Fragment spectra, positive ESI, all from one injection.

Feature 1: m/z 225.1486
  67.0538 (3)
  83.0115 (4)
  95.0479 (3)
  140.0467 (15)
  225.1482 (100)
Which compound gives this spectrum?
Likely formula C13H20O3 ([M+H]+, ion C13H21O3+). Estimated probability 0.99. Elutes at 568 s.
Annotated peaks: 225.1482: precursor; 140.0467: C7H8O3+•; 67.0538: C5H7+

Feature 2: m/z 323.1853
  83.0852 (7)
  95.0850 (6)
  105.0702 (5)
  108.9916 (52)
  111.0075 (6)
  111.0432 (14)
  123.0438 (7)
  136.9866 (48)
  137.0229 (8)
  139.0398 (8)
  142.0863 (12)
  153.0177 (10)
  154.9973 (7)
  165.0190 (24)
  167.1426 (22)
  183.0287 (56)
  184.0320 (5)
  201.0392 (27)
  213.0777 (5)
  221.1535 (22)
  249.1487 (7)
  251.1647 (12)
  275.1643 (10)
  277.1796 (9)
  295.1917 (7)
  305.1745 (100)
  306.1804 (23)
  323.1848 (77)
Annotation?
Likely formula C18H26O5 ([M+H]+, ion C18H27O5+). Estimated probability 0.97. Elutes at 567 s.
Annotated peaks: 323.1848: precursor; 305.1745: C18H25O4+ (H2O lost); 277.1796: C17H25O3+ (CH2O2 lost); 275.1643: C17H23O3+ (CH4O2 lost); 251.1647: C15H23O3+ (C3H4O2 lost); 249.1487: C15H21O3+ (C3H6O2 lost); 221.1535: C14H21O2+; 183.0287: C8H7O5+; 167.1426: C11H19O+; 165.0190: C8H5O4+; 153.0177: C7H5O4+; 139.0398: C7H7O3+; 137.0229: C7H5O3+; 123.0438: C7H7O2+; 111.0432: C6H7O2+; 111.0075: C5H3O3+; 105.0702: C8H9+; 95.0850: C7H11+; 83.0852: C6H11+
Candidates for C18H26O5 [M+H]+, with the chance of each: CCCCCCCC=C(C)C(=O)c1cc(C(=O)CCO)oc1O (in silico) 0.11; none of these 0.89

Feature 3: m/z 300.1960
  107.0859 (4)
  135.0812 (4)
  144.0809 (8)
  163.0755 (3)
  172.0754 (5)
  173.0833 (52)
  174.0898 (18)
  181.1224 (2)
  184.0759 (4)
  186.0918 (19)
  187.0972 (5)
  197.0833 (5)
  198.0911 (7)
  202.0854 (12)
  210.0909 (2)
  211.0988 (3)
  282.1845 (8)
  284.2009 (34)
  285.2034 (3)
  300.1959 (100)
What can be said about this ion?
Likely formula C19H25NO2 ([M+H]+, ion C19H26NO2+). Likely class: Quinolines and derivatives. Estimated probability 0.96. Elutes at 563 s.
Annotated peaks: 300.1959: precursor; 282.1845: C19H24NO+ (H2O lost); 202.0854: C12H12NO2+ (C7H14 lost); 198.0911: C13H12NO+; 197.0833: C13H11NO+•; 186.0918: C12H12NO+; 184.0759: C12H10NO+; 181.1224: C11H17O2+; 173.0833: C11H11NO+•; 172.0754: C11H10NO+; 163.0755: C10H11O2+; 144.0809: C10H10N+; 135.0812: C9H11O+; 107.0859: C8H11+
Candidates for C19H25NO2 [M+H]+, with the chance of each: 1-hydroxy-3-methyl-2-[(E)-non-2-enyl]quinolin-4-one, CCCCCCC=CCc1c(C)c(=O)c2ccccc2n1O 0.44; 2-[(E)-1-hydroxynon-2-enyl]-3-methyl-1H-quinolin-4-one, CCCCCCC=CC(O)c1[nH]c2ccccc2c(=O)c1C 0.05; none of these 0.51

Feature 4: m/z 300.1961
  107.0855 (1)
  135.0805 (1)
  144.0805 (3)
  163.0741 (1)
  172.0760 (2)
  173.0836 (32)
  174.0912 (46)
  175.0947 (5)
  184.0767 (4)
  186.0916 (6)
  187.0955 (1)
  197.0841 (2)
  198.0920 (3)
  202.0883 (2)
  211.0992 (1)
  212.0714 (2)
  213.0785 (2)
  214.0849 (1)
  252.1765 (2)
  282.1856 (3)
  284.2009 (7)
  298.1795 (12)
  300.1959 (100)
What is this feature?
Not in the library, but it fragments like HMNQ (CCCCCCCCCc1[nH]c2ccccc2c(=O)c1C) offset by +13.9793 = +O -H2. Ion C19H26NO2+, neutral C19H25NO2. The scaffold is a hypothesis. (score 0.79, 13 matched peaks). Elutes at 573 s.
Annotated peaks: 300.1959: precursor; 198.0920: C13H12NO+; 186.0916: C12H12NO+; 174.0912: C11H12NO+; 173.0836: C11H11NO+•; 172.0760: C11H10NO+; 144.0805: C10H10N+

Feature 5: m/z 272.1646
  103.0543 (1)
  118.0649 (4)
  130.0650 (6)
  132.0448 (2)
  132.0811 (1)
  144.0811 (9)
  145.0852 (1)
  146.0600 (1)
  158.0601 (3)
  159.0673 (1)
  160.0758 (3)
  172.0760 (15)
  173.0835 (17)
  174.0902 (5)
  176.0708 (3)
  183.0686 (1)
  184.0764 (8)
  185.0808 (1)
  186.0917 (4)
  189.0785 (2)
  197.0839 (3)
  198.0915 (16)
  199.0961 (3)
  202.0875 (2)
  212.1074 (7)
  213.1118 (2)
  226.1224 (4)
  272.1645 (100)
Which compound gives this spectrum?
[M+H]+ of HMHQ-N-oxide:db (C17H21NO2); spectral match. CCCCC=CCc1c(C)c(O)c2ccccc2[n+]1[O-]. Elutes at 569 s.
Annotated peaks: 272.1645: precursor; 226.1224: C15H16NO+ (C2H6O lost); 212.1074: C14H14NO+ (C3H8O lost); 198.0915: C13H12NO+ (C4H10O lost); 197.0839: C13H11NO+•; 186.0917: C12H12NO+ (C5H10O lost); 184.0764: C12H10NO+ (C5H12O lost); 176.0708: C10H10NO2+ (C7H12 lost); 173.0835: C11H11NO+•; 172.0760: C11H10NO+; 160.0758: C10H10NO+; 158.0601: C10H8NO+; 146.0600: C9H8NO+; 144.0811: C10H10N+; 132.0811: C9H10N+; 132.0448: C8H6NO+; 130.0650: C9H8N+; 118.0649: C8H8N+; 103.0543: C8H7+

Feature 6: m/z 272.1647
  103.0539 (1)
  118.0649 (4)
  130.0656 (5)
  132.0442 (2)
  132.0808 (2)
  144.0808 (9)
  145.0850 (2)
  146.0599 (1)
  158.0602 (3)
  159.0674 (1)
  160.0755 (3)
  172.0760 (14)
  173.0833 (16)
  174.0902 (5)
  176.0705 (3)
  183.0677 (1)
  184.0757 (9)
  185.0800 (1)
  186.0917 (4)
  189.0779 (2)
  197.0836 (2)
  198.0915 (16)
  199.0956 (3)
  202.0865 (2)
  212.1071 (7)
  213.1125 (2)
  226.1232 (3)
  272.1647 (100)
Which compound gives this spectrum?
Neutral formula C17H21NO2 ([M+H]+); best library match HMHQ-N-oxide:db, SMILES CCCCC=CCc1c(C)c(O)c2ccccc2[n+]1[O-]. Elutes at 570 s.
Annotated peaks: 272.1647: precursor; 226.1232: C15H16NO+ (C2H6O lost); 212.1071: C14H14NO+ (C3H8O lost); 202.0865: C12H12NO2+ (C5H10 lost); 198.0915: C13H12NO+ (C4H10O lost); 197.0836: C13H11NO+•; 186.0917: C12H12NO+ (C5H10O lost); 184.0757: C12H10NO+ (C5H12O lost); 176.0705: C10H10NO2+ (C7H12 lost); 173.0833: C11H11NO+•; 172.0760: C11H10NO+; 160.0755: C10H10NO+; 158.0602: C10H8NO+; 146.0599: C9H8NO+; 144.0808: C10H10N+; 132.0808: C9H10N+; 132.0442: C8H6NO+; 130.0656: C9H8N+; 118.0649: C8H8N+; 103.0539: C8H7+

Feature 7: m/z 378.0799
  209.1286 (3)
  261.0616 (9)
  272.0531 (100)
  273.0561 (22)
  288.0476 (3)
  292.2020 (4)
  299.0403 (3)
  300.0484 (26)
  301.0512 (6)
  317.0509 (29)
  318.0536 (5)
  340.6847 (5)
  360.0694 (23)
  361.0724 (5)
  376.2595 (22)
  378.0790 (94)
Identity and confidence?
Not annotated. Elutes at 569 s.

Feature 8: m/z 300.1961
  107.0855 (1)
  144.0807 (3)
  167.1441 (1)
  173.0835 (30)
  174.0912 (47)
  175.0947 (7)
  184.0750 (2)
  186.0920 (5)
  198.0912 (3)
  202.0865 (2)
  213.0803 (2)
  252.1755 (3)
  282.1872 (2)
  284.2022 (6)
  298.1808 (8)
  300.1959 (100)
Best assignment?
Likely formula C19H25NO2 ([M+H]+, ion C19H26NO2+). Likely class: Quinolines and derivatives. Estimated probability 0.99. Elutes at 572 s.
Annotated peaks: 300.1959: precursor; 252.1755: C18H22N+ (CH4O2 lost); 202.0865: C12H12NO2+ (C7H14 lost); 198.0912: C13H12NO+; 186.0920: C12H12NO+; 184.0750: C12H10NO+; 174.0912: C11H12NO+; 173.0835: C11H11NO+•; 144.0807: C10H10N+
Candidates for C19H25NO2 [M+H]+, with the chance of each: CCCCCCC=CCc1c(C)c(O)c2ccccc2[n+]1[O-] 0.15; 2-[(E)-1-hydroxynon-2-enyl]-3-methyl-1H-quinolin-4-one, CCCCCCC=CC(O)c1[nH]c2ccccc2c(=O)c1C 0.06; CCCCCCC1OC1Cc1[nH]c2ccccc2c(=O)c1C (in silico) 0.03; CCCCCCCC(=O)Cc1[nH]c2ccccc2c(=O)c1C (in silico) 0.03; none of these 0.73

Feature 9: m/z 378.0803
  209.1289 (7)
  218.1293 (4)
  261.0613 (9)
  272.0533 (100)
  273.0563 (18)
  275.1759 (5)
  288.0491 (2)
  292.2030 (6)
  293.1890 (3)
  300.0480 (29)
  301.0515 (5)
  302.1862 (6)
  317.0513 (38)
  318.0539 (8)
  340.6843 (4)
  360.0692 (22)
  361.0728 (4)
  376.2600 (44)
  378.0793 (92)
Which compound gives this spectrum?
No confident match or formula. Elutes at 572 s.

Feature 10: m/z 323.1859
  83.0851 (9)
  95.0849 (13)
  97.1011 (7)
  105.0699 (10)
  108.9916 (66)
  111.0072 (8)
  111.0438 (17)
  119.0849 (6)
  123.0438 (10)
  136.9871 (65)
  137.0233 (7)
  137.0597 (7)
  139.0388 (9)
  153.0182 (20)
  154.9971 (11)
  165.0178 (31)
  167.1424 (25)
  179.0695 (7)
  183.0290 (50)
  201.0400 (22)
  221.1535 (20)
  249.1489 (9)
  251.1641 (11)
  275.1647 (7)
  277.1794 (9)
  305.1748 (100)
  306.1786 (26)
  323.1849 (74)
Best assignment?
Likely formula C18H26O5 ([M+H]+, ion C18H27O5+). Estimated probability 0.97. Elutes at 573 s.
Annotated peaks: 323.1849: precursor; 305.1748: C18H25O4+ (H2O lost); 277.1794: C17H25O3+ (CH2O2 lost); 275.1647: C17H23O3+ (CH4O2 lost); 251.1641: C15H23O3+ (C3H4O2 lost); 249.1489: C15H21O3+ (C3H6O2 lost); 221.1535: C14H21O2+; 183.0290: C8H7O5+; 179.0695: C10H11O3+; 167.1424: C11H19O+; 165.0178: C8H5O4+; 153.0182: C7H5O4+; 139.0388: C7H7O3+; 137.0597: C8H9O2+; 137.0233: C7H5O3+; 123.0438: C7H7O2+; 119.0849: C9H11+; 111.0438: C6H7O2+; 111.0072: C5H3O3+; 105.0699: C8H9+; 97.1011: C7H13+; 95.0849: C7H11+; 83.0851: C6H11+
Candidates for C18H26O5 [M+H]+, with the chance of each: CCCCCCCC=C(C)C(=O)c1cc(C(=O)CCO)oc1O (in silico) 0.11; none of these 0.89

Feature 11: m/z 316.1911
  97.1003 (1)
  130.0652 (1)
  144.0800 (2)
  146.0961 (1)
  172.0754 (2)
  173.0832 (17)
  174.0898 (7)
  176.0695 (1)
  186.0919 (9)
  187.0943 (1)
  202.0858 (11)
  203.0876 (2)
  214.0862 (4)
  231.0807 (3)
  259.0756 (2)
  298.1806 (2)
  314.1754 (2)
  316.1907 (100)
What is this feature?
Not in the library, but it fragments like HMHQ (CCCCCCCc1nc2ccccc2c(O)c1C) offset by +58.0055 = +C2H2O2. Likely C19H25NO3, observed as [M+H]+. The scaffold is a hypothesis. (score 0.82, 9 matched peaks). Elutes at 565 s.
Annotated peaks: 316.1907: precursor; 202.0858: C12H12NO2+; 186.0919: C12H12NO+; 173.0832: C11H11NO+•; 172.0754: C11H10NO+; 144.0800: C10H10N+; 130.0652: C9H8N+

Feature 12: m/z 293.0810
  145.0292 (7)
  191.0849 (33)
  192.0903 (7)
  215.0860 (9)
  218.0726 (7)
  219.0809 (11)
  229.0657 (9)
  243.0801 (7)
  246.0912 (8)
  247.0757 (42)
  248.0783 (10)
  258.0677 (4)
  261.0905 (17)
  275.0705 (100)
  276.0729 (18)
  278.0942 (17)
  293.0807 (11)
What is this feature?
The ion is C18H13O4+. Estimated probability 1.00. Elutes at 566 s.
Annotated peaks: 293.0807: precursor; 275.0705: C18H11O3+ (H2O lost); 247.0757: C17H11O2+ (CH2O2 lost); 229.0657: C17H9O+ (CH2O2 + H2O lost); 219.0809: C16H11O+ (C2H2O3 lost); 215.0860: C17H11+ (CH2O4 lost); 191.0849: C15H11+; 145.0292: C9H5O2+

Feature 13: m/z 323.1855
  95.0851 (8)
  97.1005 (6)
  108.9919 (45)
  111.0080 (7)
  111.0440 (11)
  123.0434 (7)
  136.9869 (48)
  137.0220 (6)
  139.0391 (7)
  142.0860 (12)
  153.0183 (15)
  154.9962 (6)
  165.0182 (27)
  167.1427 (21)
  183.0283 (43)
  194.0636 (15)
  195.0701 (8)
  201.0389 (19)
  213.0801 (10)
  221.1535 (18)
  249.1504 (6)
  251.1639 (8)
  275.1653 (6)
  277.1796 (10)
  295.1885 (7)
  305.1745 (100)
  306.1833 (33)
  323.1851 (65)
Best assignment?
Likely formula C18H26O5 ([M+H]+, ion C18H27O5+). Estimated probability 0.96. Elutes at 566 s.
Annotated peaks: 323.1851: precursor; 306.1833: C18H26O4+•; 305.1745: C18H25O4+ (H2O lost); 277.1796: C17H25O3+ (CH2O2 lost); 251.1639: C15H23O3+ (C3H4O2 lost); 221.1535: C14H21O2+; 183.0283: C8H7O5+; 167.1427: C11H19O+; 165.0182: C8H5O4+; 153.0183: C7H5O4+; 139.0391: C7H7O3+; 123.0434: C7H7O2+; 111.0440: C6H7O2+; 111.0080: C5H3O3+; 97.1005: C7H13+; 95.0851: C7H11+
Candidates for C18H26O5 [M+H]+, with the chance of each: CCCCCCCC=C(C)C(=O)c1cc(C(=O)CCO)oc1O (in silico) 0.11; none of these 0.89

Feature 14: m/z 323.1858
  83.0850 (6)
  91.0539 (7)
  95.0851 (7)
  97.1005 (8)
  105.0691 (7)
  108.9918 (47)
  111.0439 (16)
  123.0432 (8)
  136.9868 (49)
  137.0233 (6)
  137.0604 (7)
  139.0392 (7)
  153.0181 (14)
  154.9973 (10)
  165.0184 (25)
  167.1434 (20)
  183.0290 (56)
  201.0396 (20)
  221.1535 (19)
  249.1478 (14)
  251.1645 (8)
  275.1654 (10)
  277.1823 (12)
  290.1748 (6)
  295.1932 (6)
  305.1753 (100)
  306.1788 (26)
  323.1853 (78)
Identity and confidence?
Likely formula C18H26O5 ([M+H]+, ion C18H27O5+). Estimated probability 0.97. Elutes at 574 s.
Annotated peaks: 323.1853: precursor; 305.1753: C18H25O4+ (H2O lost); 251.1645: C15H23O3+ (C3H4O2 lost); 249.1478: C15H21O3+ (C3H6O2 lost); 221.1535: C14H21O2+; 183.0290: C8H7O5+; 167.1434: C11H19O+; 165.0184: C8H5O4+; 153.0181: C7H5O4+; 139.0392: C7H7O3+; 137.0604: C8H9O2+; 137.0233: C7H5O3+; 123.0432: C7H7O2+; 111.0439: C6H7O2+; 105.0691: C8H9+; 97.1005: C7H13+; 95.0851: C7H11+; 91.0539: C7H7+; 83.0850: C6H11+
Candidates for C18H26O5 [M+H]+, with the chance of each: CCCCCCCC=C(C)C(=O)c1cc(C(=O)CCO)oc1O (in silico) 0.11; none of these 0.89

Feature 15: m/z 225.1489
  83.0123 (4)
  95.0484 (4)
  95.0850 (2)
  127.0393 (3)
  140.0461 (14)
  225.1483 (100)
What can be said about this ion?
Likely formula C13H20O3 ([M+H]+, ion C13H21O3+). Likely class: Pyrans. Estimated probability 0.99. Elutes at 569 s.
Annotated peaks: 225.1483: precursor; 140.0461: C7H8O3+•; 127.0393: C6H7O3+ (C7H14 lost); 95.0850: C7H11+; 95.0484: C6H7O+; 83.0123: C4H3O2+
Candidates for C13H20O3 [M+H]+, with the chance of each: Violapyrone I, CCCCCCCc1cc(O)c(C)c(=O)o1 0.13; Violapyrone B, Cc1c(O)cc(CCCCC(C)C)oc1=O 0.08; none of these 0.79

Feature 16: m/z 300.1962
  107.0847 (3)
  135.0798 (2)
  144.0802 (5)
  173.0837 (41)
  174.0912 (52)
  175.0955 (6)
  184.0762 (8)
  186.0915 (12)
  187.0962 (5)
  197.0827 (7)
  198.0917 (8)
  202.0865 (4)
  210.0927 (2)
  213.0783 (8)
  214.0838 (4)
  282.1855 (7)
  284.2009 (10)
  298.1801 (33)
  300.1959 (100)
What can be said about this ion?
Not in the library, but it fragments like HMNQ (CCCCCCCCCc1[nH]c2ccccc2c(=O)c1C) offset by +13.9793 = +O -H2. That gives C19H25NO2 ([M+H]+). Most simply CH2 oxidized to a carbonyl, position undetermined. Treat the relationship as a lead only. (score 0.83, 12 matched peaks). Elutes at 574 s.
Annotated peaks: 300.1959: precursor; 202.0865: C12H12NO2+ (C7H14 lost); 198.0917: C13H12NO+; 186.0915: C12H12NO+; 184.0762: C12H10NO+; 174.0912: C11H12NO+; 173.0837: C11H11NO+•; 144.0802: C10H10N+

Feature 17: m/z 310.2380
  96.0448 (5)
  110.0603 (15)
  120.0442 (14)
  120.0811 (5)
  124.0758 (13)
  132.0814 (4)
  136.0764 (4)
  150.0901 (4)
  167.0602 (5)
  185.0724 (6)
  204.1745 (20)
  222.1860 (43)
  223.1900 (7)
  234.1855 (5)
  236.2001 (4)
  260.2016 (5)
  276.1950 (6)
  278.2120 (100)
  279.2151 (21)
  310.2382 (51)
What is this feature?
The ion is C18H32NO3+. Estimated probability 0.93. Elutes at 572 s.
Annotated peaks: 310.2382: precursor; 278.2120: C17H28NO2+ (CH4O lost); 276.1950: C17H26NO2+ (CH6O lost); 260.2016: C17H26NO+ (CH6O2 lost); 234.1855: C15H24NO+ (C3H8O2 lost); 222.1860: C14H24NO+ (C4H8O2 lost); 204.1745: C14H22N+; 132.0814: C9H10N+; 124.0758: C7H10NO+; 120.0811: C8H10N+; 120.0442: C7H6NO+; 110.0603: C6H8NO+; 96.0448: C5H6NO+

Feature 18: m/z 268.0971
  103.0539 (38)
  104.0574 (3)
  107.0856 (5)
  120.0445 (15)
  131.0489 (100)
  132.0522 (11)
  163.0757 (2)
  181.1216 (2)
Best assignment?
The ion is C16H14NO3+. Likely class: Cinnamic acids and derivatives. Estimated probability 0.99. Elutes at 563 s.
Annotated peaks: 131.0489: C9H7O+; 120.0445: C7H6NO+; 103.0539: C8H7+

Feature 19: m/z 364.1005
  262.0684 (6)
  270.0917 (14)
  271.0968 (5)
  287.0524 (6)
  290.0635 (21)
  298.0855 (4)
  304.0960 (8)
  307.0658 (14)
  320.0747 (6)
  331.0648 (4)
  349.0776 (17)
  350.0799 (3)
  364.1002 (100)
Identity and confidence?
The ion is C21H18NO3S+. Estimated probability 0.92. Elutes at 566 s.
Annotated peaks: 364.1002: precursor; 349.0776: C20H15NO3S+•; 320.0747: C19H14NO2S+ (C2H4O lost); 307.0658: C18H13NO2S+•; 304.0960: C19H14NO3+ (C2H4S lost); 298.0855: C20H12NO2+ (CH6OS lost); 290.0635: C18H12NOS+ (C3H6O2 lost); 287.0524: C19H11OS+ (C2H7NO2 lost); 270.0917: C19H12NO+ (C2H6O2S lost); 262.0684: C17H12NS+

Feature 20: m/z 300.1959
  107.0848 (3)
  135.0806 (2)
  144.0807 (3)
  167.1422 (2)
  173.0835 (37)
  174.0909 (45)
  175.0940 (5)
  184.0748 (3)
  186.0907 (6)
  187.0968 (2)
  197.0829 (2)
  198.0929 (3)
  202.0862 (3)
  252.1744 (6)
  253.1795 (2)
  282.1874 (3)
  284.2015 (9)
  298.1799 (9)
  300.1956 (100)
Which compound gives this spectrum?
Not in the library, but it fragments like HMHQ (CCCCCCCc1nc2ccccc2c(O)c1C) offset by +42.0106 = +C2H2O. Likely C19H25NO2, observed as [M+H]+. The formula is firmer than the structure. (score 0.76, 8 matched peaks). Elutes at 570 s.
Annotated peaks: 300.1956: precursor; 202.0862: C12H12NO2+ (C7H14 lost); 186.0907: C12H12NO+; 184.0748: C12H10NO+; 174.0909: C11H12NO+; 173.0835: C11H11NO+•; 144.0807: C10H10N+

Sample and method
Species: Burkholderia thailandensis
Instrument: impact II
Study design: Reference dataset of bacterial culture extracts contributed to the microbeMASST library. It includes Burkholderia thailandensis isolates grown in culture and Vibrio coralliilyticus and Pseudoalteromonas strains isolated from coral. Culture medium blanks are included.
Material: bacterial culture extract
Tags: microbeMAAST, Burkholderia, Virbrio
MassIVE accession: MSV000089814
